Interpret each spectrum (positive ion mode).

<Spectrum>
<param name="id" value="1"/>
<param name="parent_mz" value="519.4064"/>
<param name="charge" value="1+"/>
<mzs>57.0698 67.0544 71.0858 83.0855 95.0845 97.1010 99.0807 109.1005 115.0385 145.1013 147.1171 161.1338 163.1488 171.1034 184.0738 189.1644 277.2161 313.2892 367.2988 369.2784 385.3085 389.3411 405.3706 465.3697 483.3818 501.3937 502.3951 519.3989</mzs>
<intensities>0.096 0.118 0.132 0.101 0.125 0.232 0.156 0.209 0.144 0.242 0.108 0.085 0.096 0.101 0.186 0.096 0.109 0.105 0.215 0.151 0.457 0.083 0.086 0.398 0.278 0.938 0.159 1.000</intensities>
<label>"C4H9+" "C5H7+" "C5H11+" "C6H11+" "C7H11+" "C7H13+" "C6H11O+" "C8H13+" "C5H7O3+" "C11H13+" "C11H15+" "C12H17+" "C12H19+" "" "" "C14H21+" "C18H29O2+" "C23H37+" "" "" "C26H41O2+" "C26H45O2+" "C27H49O2+" "C32H49O2+ loss of 3 H2O" "C32H51O3+ loss of 2 H2O" "C32H53O4+ loss of H2O" "" "C32H55O5+ (precursor)"</label>
</Spectrum>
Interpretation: Best ion formula, uncertain: C32H55O5+. (p = 0.52).

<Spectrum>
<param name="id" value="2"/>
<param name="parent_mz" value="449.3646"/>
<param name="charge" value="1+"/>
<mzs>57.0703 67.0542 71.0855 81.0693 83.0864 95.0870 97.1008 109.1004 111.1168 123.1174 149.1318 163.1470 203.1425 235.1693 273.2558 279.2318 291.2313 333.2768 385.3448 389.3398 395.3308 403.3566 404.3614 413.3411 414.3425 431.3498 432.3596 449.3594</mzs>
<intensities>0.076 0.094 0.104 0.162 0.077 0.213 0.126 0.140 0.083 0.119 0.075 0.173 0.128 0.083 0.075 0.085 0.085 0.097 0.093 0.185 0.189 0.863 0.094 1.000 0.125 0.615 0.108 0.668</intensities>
<label>"C4H9+" "C5H7+" "C5H11+" "C6H9+" "C6H11+" "" "C7H13+" "C8H13+" "C8H15+" "C9H15+" "C11H17+" "C12H19+" "C14H19O+" "C15H23O2+" "C20H33+" "C18H31O2+" "C19H31O2+" "C22H37O2+" "C27H45O+ loss of CH2O2 + H2O" "C26H45O2+ loss of C2H4O2" "C28H43O+ loss of 3 H2O" "C27H47O2+ loss of CH2O2" "" "C28H45O2+ loss of 2 H2O" "" "C28H47O3+ loss of H2O" "" "C28H49O4+ (precursor)"</label>
</Spectrum>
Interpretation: The ion is C28H49O4+. (p = 0.92).

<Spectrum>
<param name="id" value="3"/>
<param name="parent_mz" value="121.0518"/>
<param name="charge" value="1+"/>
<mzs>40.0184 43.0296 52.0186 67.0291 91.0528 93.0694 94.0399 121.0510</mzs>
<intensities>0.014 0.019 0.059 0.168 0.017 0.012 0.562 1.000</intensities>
<label>"C2H2N+ loss of C3H3N3" "" "C3H2N+ loss of C2H3N3" "C3H3N2+ loss of C2H2N2" "" "" "C4H4N3+ loss of HCN" "C5H5N4+ (precursor)"</label>
</Spectrum>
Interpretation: [M+H]+, C5H4N4, n1cnc2[nH]cnc2c1, Purine [level 2].

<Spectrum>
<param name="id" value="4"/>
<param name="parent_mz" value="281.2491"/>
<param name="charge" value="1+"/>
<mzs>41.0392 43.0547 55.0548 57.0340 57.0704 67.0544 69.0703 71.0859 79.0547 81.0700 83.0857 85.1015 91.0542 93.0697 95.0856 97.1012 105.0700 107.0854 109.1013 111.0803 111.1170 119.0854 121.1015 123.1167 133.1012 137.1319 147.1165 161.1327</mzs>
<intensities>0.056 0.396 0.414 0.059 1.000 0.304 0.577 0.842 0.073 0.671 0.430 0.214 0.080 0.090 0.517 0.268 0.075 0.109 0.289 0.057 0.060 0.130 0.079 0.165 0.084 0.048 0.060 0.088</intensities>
<label>"C3H5+" "C3H7+" "C4H7+" "C3H5O+" "C4H9+" "C5H7+" "C5H9+" "C5H11+" "C6H7+" "C6H9+" "C6H11+" "C6H13+" "C7H7+" "C7H9+" "C7H11+" "C7H13+" "C8H9+" "C8H11+" "C8H13+" "C7H11O+" "C8H15+" "C9H11+" "C9H13+" "C9H15+" "C10H13+" "C10H17+" "C11H15+" ""</label>
</Spectrum>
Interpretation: Level 4: C18H33O2+.

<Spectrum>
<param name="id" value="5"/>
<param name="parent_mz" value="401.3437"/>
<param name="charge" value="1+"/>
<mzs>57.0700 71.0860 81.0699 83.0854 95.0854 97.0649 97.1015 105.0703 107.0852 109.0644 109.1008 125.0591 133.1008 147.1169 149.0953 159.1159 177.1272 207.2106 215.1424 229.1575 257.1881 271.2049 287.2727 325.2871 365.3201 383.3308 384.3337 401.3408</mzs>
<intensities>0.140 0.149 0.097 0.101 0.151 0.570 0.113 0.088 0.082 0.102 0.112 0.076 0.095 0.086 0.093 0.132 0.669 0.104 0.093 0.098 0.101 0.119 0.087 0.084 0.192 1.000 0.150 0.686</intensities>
<label>"" "C5H11+" "C6H9+" "C6H11+" "C7H11+" "C6H9O+" "" "C8H9+" "C8H11+" "" "C8H13+" "C7H9O2+" "" "" "C10H13O+" "" "C12H17O+" "C15H27+" "" "C16H21O+" "C18H25O+" "C19H27O+" "C21H35+" "C24H37+ loss of C3H8O2" "C27H41+ loss of 2 H2O" "C27H43O+ loss of H2O" "" "C27H45O2+ (precursor)"</label>
</Spectrum>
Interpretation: Level 3: C27H44O2 | [M+H]+ | 7-alpha-hydroxy-4-cholesten-3-one or isomer | CC(C)CCCC(C)C1CCC2C3C(O)CC4=CC(=O)CCC4(C)C3CCC12C Alternative with the same formula: 7alpha-Hydroxy-4-cholesten-3-one (CC(C)CCCC(C)C1CCC2C3C(O)C=C4CC(=O)CCC4(C)C3CCC12C).

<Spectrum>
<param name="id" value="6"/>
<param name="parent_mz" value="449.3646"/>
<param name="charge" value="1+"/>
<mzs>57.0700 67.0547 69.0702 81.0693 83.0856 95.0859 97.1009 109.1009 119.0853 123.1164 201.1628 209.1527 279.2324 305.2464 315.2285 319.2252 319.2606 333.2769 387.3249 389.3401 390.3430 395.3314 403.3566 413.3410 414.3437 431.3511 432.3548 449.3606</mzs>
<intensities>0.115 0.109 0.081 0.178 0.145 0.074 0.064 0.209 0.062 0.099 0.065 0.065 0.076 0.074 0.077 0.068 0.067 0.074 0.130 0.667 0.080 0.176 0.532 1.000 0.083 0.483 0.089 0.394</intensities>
<label>"C4H9+" "C5H7+" "C5H9+" "C6H9+" "C6H11+" "C7H11+" "C7H13+" "C8H13+" "C9H11+" "C9H15+" "C15H21+" "C13H21O2+" "C18H31O2+" "C20H33O2+" "" "C20H31O3+" "C21H35O2+" "C22H37O2+" "C26H43O2+ loss of C2H6O2" "C26H45O2+ loss of C2H4O2" "" "C28H43O+ loss of 3 H2O" "C27H47O2+ loss of CH2O2" "C28H45O2+ loss of 2 H2O" "" "C28H47O3+ loss of H2O" "" "C28H49O4+ (precursor)"</label>
</Spectrum>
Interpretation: The ion is C28H49O4+. (p = 0.94).

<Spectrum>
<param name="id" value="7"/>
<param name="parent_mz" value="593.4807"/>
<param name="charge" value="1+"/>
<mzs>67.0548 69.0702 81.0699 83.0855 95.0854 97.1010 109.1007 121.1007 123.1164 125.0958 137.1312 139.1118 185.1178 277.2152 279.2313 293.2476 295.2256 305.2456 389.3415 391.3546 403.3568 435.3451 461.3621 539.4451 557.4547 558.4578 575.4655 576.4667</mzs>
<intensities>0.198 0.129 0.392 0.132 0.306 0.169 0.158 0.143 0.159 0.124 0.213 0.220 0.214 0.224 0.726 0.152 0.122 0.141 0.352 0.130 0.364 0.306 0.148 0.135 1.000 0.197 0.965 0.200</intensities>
<label>"C5H7+" "C5H9+" "C6H9+" "C6H11+" "C7H11+" "C7H13+" "C8H13+" "C9H13+" "C9H15+" "C8H13O+" "C10H17+" "C9H15O+" "C10H17O3+" "C18H29O2+" "C18H31O2+" "C19H33O2+" "C18H31O3+" "C20H33O2+" "C26H45O2+" "C26H47O2+" "C27H47O2+" "C27H47O4+" "C29H49O4+" "C36H59O3+ loss of 3 H2O" "C36H61O4+ loss of 2 H2O" "" "C36H63O5+ loss of H2O" ""</label>
</Spectrum>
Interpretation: The ion is C36H65O6+. (p = 0.96).

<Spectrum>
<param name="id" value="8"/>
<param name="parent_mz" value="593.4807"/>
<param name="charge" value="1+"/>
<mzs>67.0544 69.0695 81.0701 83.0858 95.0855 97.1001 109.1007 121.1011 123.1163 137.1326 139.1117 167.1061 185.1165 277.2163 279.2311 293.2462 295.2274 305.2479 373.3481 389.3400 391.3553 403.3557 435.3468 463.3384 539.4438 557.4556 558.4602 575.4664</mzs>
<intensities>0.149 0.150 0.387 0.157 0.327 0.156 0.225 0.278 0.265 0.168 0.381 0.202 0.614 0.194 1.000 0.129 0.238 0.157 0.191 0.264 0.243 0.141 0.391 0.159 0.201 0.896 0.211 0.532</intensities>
<label>"C5H7+" "C5H9+" "C6H9+" "C6H11+" "C7H11+" "C7H13+" "C8H13+" "C9H13+" "C9H15+" "C10H17+" "C9H15O+" "C10H15O2+" "C10H17O3+" "C18H29O2+" "C18H31O2+" "C19H33O2+" "C18H31O3+" "C20H33O2+" "C26H45O+" "C26H45O2+" "C26H47O2+" "C27H47O2+" "C27H47O4+" "C28H47O5+" "C36H59O3+ loss of 3 H2O" "C36H61O4+ loss of 2 H2O" "" "C36H63O5+ loss of H2O"</label>
</Spectrum>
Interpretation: The ion is C36H65O6+. (p = 0.94).

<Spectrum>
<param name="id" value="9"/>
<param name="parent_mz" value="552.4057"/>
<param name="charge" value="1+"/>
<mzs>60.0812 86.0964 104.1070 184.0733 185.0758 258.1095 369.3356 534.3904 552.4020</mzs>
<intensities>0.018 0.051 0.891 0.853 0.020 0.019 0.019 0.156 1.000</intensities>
<label>"" "C5H12N+" "C5H14NO+" "C5H15NO4P+" "" "" "" "C28H57NO6P+ loss of H2O" "C28H59NO7P+ (precursor)"</label>
</Spectrum>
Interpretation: lysophosphatidylcholine; LPC 20:0; C28H58NO7P; [M+H]+.

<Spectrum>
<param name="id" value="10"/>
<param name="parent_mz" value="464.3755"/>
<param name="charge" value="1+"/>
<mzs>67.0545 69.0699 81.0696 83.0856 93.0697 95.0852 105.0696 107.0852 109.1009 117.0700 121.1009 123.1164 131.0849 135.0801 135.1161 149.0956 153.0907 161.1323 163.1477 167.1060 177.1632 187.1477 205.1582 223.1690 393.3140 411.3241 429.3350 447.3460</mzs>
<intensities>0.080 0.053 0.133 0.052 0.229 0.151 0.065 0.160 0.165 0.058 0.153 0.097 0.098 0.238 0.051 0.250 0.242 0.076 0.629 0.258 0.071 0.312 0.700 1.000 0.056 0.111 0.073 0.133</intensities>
<label>"C5H7+" "C5H9+" "C6H9+" "C6H11+" "C7H9+" "C7H11+" "C8H9+" "C8H11+" "C8H13+" "C9H9+" "C9H13+" "C9H15+" "C10H11+" "C9H11O+" "C10H15+" "C10H13O+" "C9H13O2+" "C12H17+" "C12H19+" "C10H15O2+" "C13H21+" "C14H19+" "C14H21O+" "C14H23O2+" "C28H41O+ loss of H9NO3" "C28H43O2+ loss of 2 H2O + NH3" "C28H45O3+ loss of H2O + NH3" "C28H47O4+ loss of NH3"</label>
</Spectrum>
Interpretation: Best ion formula, uncertain: C28H50NO4+. (p = 0.50).

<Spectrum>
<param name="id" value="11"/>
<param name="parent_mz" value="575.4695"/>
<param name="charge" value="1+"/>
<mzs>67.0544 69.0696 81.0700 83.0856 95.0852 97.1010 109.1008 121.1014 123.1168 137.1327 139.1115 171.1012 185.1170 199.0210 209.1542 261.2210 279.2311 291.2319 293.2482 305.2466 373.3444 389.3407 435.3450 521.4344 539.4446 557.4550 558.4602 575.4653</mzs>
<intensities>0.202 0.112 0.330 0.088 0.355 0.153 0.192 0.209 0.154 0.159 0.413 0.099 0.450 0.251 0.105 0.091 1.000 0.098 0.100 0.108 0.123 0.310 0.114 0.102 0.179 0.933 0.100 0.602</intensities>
<label>"C5H7+" "C5H9+" "C6H9+" "C6H11+" "C7H11+" "C7H13+" "C8H13+" "C9H13+" "C9H15+" "C10H17+" "C9H15O+" "C9H15O3+" "C10H17O3+" "" "C13H21O2+" "C18H29O+" "C18H31O2+" "C19H31O2+" "C19H33O2+" "C20H33O2+" "C26H45O+" "C26H45O2+" "C27H47O4+" "C36H57O2+ loss of 3 H2O" "C36H59O3+ loss of 2 H2O" "C36H61O4+ loss of H2O" "" "C36H63O5+ (precursor)"</label>
</Spectrum>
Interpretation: Precursor ion composition C36H63O5+; no structure assigned.

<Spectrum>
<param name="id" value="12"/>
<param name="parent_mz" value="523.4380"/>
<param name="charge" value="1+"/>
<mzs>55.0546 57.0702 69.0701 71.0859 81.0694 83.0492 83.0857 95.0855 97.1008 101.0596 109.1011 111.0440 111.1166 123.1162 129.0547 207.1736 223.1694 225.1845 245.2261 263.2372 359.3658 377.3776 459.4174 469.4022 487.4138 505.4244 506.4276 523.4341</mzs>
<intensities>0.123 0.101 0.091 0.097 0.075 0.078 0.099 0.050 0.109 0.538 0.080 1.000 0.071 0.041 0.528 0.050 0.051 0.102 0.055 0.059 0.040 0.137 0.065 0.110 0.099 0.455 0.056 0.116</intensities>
<label>"C4H7+" "C4H9+" "C5H9+" "C5H11+" "C6H9+" "C5H7O+" "C6H11+" "C7H11+" "C7H13+" "C5H9O2+" "C8H13+" "C6H7O2+" "C8H15+" "C9H15+" "C6H9O3+" "C14H23O+" "C14H23O2+" "C14H25O2+" "C18H29+" "C18H31O+" "C26H47+" "C26H49O+" "C31H55O2+ loss of CH2O2 + H2O" "C32H53O2+ loss of 3 H2O" "C32H55O3+ loss of 2 H2O" "C32H57O4+ loss of H2O" "" "C32H59O5+ (precursor)"</label>
</Spectrum>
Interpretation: Best ion formula, uncertain: C32H59O5+. (p = 0.69).

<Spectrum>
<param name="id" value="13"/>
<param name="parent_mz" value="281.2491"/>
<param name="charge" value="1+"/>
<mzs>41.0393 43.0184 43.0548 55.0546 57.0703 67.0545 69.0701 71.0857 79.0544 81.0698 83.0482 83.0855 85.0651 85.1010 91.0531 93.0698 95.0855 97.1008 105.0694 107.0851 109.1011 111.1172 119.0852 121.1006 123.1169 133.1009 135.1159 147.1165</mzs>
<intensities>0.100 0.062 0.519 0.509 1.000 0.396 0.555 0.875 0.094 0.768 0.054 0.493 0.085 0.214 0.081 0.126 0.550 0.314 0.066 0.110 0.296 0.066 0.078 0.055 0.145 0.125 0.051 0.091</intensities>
<label>"C3H5+" "C2H3O+" "C3H7+" "C4H7+" "C4H9+" "C5H7+" "C5H9+" "C5H11+" "C6H7+" "C6H9+" "C5H7O+" "C6H11+" "C5H9O+" "C6H13+" "C7H7+" "C7H9+" "C7H11+" "C7H13+" "C8H9+" "C8H11+" "C8H13+" "C8H15+" "C9H11+" "C9H13+" "C9H15+" "C10H13+" "C10H15+" "C11H15+"</label>
</Spectrum>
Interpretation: Precursor ion composition C18H33O2+; no structure assigned.

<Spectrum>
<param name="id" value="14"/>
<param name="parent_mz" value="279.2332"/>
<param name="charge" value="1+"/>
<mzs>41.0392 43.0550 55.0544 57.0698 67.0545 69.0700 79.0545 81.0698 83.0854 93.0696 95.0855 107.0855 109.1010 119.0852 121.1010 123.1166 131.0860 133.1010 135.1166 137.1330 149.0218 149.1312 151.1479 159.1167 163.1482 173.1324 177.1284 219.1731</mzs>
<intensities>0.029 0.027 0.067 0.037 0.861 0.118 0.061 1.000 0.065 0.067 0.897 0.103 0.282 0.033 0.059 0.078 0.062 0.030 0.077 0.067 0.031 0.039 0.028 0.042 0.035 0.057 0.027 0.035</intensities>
<label>"" "" "C4H7+" "" "C5H7+" "C5H9+" "C6H7+" "C6H9+" "C6H11+" "C7H9+" "C7H11+" "C8H11+" "C8H13+" "" "C9H13+" "C9H15+" "C10H11+" "" "C10H15+" "C10H17+" "" "" "" "" "" "" "" ""</label>
</Spectrum>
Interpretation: The ion is C18H31O2+. (p = 1.00).

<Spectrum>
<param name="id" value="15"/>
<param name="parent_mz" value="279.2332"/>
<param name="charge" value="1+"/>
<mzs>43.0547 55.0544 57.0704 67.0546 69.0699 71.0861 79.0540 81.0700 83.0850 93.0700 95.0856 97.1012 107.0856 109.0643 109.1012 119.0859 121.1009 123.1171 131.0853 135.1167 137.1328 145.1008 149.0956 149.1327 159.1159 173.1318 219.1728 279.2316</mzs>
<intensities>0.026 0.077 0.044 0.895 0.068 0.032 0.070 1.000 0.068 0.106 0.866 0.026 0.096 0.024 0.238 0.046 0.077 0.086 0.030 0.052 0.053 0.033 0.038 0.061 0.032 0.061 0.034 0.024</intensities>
<label>"" "C4H7+" "C4H9+" "C5H7+" "C5H9+" "" "C6H7+" "C6H9+" "C6H11+" "C7H9+" "C7H11+" "" "C8H11+" "" "C8H13+" "C9H11+" "C9H13+" "C9H15+" "" "C10H15+" "C10H17+" "" "" "C11H17+" "" "" "" "C18H31O2+ (precursor)"</label>
</Spectrum>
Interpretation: The ion is C18H31O2+. Likely class: Fatty Acyls. (p = 1.00).

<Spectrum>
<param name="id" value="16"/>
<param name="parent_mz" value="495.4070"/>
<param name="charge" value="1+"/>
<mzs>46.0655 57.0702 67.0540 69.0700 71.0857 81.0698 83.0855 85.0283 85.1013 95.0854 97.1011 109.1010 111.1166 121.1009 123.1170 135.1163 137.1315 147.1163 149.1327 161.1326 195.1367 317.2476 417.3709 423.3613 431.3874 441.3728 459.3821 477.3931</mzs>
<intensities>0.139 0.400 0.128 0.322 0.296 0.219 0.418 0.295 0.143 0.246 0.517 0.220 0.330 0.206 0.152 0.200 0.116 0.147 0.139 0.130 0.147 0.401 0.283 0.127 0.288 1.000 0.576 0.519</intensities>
<label>"" "C4H9+" "C5H7+" "C5H9+" "C5H11+" "C6H9+" "C6H11+" "C4H5O2+" "C6H13+" "C7H11+" "C7H13+" "C8H13+" "C8H15+" "C9H13+" "C9H15+" "C10H15+" "C10H17+" "C11H15+" "C11H17+" "C12H17+" "C12H19O2+" "" "C28H49O2+ loss of C2H6O3" "C30H47O+ loss of H8O4" "C29H51O2+ loss of CH2O2 + H2O" "C30H49O2+ loss of 3 H2O" "C30H51O3+ loss of 2 H2O" "C30H53O4+ loss of H2O"</label>
</Spectrum>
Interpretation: Best ion formula, uncertain: C30H55O5+. (p = 0.80).

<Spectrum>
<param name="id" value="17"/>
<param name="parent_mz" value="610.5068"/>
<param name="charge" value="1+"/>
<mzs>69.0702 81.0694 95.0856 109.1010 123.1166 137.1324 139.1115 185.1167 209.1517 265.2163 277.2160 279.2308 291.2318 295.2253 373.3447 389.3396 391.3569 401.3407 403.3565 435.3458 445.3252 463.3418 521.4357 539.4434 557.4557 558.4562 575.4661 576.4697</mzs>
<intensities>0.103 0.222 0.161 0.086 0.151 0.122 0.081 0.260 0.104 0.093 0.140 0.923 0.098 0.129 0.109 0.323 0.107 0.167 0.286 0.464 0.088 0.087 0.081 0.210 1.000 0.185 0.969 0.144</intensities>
<label>"C5H9+" "C6H9+" "C7H11+" "C8H13+" "C9H15+" "C10H17+" "C9H15O+" "C10H17O3+" "C13H21O2+" "C17H29O2+" "C18H29O2+" "C18H31O2+" "C19H31O2+" "C18H31O3+" "C26H45O+" "C26H45O2+" "C26H47O2+" "" "C27H47O2+" "C27H47O4+" "" "" "C36H57O2+ loss of H11NO4" "C36H59O3+ loss of H9NO3" "C36H61O4+ loss of 2 H2O + NH3" "" "C36H63O5+ loss of H2O + NH3" ""</label>
</Spectrum>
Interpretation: Ion C36H68NO6+, likely [M+NH4]+ of C36H64O6; structure open. (p = 0.97).

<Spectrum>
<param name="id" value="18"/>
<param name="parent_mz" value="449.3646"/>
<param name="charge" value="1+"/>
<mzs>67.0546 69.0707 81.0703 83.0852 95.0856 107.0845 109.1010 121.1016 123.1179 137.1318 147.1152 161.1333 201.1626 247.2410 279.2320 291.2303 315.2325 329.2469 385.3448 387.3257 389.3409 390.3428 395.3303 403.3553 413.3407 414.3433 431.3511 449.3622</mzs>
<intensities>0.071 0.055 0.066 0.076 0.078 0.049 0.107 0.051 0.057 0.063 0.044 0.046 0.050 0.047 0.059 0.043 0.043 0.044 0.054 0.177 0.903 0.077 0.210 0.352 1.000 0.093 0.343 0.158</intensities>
<label>"C5H7+" "C5H9+" "C6H9+" "C6H11+" "C7H11+" "C8H11+" "C8H13+" "C9H13+" "C9H15+" "C10H17+" "C11H15+" "C12H17+" "C15H21+" "C18H31+" "C18H31O2+" "C19H31O2+" "" "" "C27H45O+ loss of CH2O2 + H2O" "C26H43O2+ loss of C2H6O2" "C26H45O2+ loss of C2H4O2" "" "C28H43O+ loss of 3 H2O" "C27H47O2+ loss of CH2O2" "C28H45O2+ loss of 2 H2O" "" "C28H47O3+ loss of H2O" "C28H49O4+ (precursor)"</label>
</Spectrum>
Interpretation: The ion is C28H49O4+. (p = 0.97).

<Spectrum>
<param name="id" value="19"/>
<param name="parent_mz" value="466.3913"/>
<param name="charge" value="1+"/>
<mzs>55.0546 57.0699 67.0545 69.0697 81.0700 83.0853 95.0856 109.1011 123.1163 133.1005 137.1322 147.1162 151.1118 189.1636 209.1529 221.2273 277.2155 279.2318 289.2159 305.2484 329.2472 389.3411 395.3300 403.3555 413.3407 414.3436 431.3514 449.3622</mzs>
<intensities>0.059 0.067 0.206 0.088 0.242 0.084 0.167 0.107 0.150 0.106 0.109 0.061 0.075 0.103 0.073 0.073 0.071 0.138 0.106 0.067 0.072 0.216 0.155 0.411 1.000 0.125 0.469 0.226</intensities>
<label>"C4H7+" "C4H9+" "C5H7+" "C5H9+" "C6H9+" "C6H11+" "C7H11+" "C8H13+" "C9H15+" "C10H13+" "C10H17+" "C11H15+" "C10H15O+" "C14H21+" "C13H21O2+" "C16H29+" "C18H29O2+" "C18H31O2+" "" "C20H33O2+" "" "C26H45O2+ loss of C2H7NO2" "C28H43O+ loss of H9NO3" "C27H47O2+ loss of CH5NO2" "C28H45O2+ loss of 2 H2O + NH3" "" "C28H47O3+ loss of H2O + NH3" "C28H49O4+ loss of NH3"</label>
</Spectrum>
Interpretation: Ion C28H52NO4+, likely [M+NH4]+ of C28H48O4; structure open. (p = 0.95).

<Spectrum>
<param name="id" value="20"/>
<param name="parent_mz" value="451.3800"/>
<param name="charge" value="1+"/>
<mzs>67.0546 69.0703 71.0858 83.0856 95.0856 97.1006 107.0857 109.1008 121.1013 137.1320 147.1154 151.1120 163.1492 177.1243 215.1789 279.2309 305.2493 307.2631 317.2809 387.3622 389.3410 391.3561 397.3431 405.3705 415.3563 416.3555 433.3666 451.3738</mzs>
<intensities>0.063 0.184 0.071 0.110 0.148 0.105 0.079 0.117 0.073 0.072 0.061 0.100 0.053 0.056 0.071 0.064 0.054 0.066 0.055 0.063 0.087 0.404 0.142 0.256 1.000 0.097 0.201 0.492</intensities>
<label>"C5H7+" "C5H9+" "C5H11+" "C6H11+" "C7H11+" "C7H13+" "C8H11+" "C8H13+" "C9H13+" "C10H17+" "C11H15+" "C10H15O+" "C12H19+" "" "C16H23+" "C18H31O2+" "C20H33O2+" "C20H35O2+" "C22H37O+" "C27H47O+ loss of CH2O2 + H2O" "C26H45O2+ loss of C2H6O2" "C26H47O2+ loss of C2H4O2" "C28H45O+ loss of 3 H2O" "C27H49O2+ loss of CH2O2" "C28H47O2+ loss of 2 H2O" "" "C28H49O3+ loss of H2O" "C28H51O4+ (precursor)"</label>
</Spectrum>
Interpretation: Level 4: C28H51O4+.

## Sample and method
Organism: Homo sapiens
Acquired on: 6545 Q-TOF LC/MS
Dose: 25 uL injection
Title: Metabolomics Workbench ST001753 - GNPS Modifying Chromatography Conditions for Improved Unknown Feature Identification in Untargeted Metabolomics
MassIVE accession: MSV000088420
